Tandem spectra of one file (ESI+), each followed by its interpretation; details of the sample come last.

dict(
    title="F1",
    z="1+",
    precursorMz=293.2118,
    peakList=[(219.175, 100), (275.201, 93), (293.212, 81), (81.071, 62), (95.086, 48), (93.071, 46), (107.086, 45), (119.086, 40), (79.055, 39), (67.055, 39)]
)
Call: Composition C18H29O3+; not identified further. tR 4.4 min.

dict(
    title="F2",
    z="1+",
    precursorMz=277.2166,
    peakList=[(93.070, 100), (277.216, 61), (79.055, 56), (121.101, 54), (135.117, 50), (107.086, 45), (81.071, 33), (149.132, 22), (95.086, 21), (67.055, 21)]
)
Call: Main product ions: 93.070 C7H9+, 79.055 C6H7+. Composition C18H29O2+; not identified further. tR 4.3 min.

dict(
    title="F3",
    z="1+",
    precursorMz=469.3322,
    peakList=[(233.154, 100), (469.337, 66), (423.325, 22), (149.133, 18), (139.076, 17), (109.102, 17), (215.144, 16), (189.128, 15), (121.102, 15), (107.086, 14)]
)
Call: Unknown. tR 4.5 min.

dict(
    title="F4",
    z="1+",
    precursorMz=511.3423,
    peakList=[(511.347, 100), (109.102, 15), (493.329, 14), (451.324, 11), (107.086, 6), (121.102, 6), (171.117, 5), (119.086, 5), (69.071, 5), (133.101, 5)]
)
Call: Composition C32H47O5+; not identified further. tR 4.3 min.

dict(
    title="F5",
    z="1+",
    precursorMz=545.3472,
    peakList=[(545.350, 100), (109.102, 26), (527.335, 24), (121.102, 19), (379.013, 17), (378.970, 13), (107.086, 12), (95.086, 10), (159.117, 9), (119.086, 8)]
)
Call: Peaks explained: 159.117 C12H15+, 119.086 C9H11+, 109.102 C8H13+, 107.086 C8H11+, 95.086 C7H11+. Composition C32H49O7+; not identified further. tR 4.4 min.
Chance of each structure for C32H48O7 [M+H]+: CC(=O)OC1CCC2(C)C(CC(O)C3(C)C2C(=O)C=C2C4C(C)C(C)CCC4(C)CC(O)C23C)C1(C)C(=O)O, p=0.09; CC(=O)OC1CCC2(C)C(CC(O)C3(C)C2C(=O)C=C2C4C(C)C(C)C(O)CC4(C)CCC23C)C1(C)C(=O)O, p=0.06; not listed, p=0.85

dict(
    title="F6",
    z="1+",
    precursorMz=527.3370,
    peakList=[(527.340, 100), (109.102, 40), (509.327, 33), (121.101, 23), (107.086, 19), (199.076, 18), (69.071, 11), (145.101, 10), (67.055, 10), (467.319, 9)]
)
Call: Best ion formula, uncertain: C32H47O6+. tR 4.4 min.

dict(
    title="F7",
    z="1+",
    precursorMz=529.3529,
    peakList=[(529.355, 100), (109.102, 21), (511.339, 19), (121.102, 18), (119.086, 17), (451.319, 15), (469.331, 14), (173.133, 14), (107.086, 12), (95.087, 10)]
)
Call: Main product ions: 173.133 C13H17+, 119.086 C9H11+, 109.102 C8H13+, 107.086 C8H11+, 95.087 C7H11+. Composition C32H49O6+; not identified further. tR 4.5 min.

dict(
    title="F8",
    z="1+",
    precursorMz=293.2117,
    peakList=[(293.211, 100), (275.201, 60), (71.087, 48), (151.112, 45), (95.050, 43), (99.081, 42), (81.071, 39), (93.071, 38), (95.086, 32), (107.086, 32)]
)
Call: Composition C18H29O3+; not identified further. tR 4.5 min.

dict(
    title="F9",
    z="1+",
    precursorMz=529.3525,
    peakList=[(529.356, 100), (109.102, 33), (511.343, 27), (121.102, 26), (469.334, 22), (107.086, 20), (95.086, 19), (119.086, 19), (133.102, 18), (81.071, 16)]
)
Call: Fragment formulas: 511.343 C32H47O5+, 469.334 C30H45O4+, 119.086 C9H11+, 109.102 C8H13+, 107.086 C8H11+, 95.086 C7H11+. Composition C32H49O6+; not identified further. tR 4.4 min.

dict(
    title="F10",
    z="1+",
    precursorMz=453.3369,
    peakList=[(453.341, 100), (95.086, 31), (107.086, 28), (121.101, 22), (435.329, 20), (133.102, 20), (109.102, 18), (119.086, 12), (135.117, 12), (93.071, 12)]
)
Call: Composition C30H45O3+; not identified further. Likely class: Prenol lipids. tR 4.5 min.

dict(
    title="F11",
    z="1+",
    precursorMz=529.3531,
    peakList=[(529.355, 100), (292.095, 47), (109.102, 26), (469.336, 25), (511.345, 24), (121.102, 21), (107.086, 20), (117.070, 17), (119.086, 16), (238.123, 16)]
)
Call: Composition C32H49O6+; not identified further. tR 4.4 min.

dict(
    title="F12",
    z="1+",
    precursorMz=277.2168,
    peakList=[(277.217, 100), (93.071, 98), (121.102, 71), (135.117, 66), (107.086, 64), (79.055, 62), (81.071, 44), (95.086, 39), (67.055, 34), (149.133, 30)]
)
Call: Composition C18H29O2+; not identified further. Likely class: Fatty Acyls. tR 4.4 min.

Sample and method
Organism or sample type: Ficus racemosa
Instrument: Q Exactive
Material: leaves
Method: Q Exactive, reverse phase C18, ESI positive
Extract: ethyl acetate (100%)
Project: sdiv ecometabolomics toydataset
Keywords: ecometabolomics
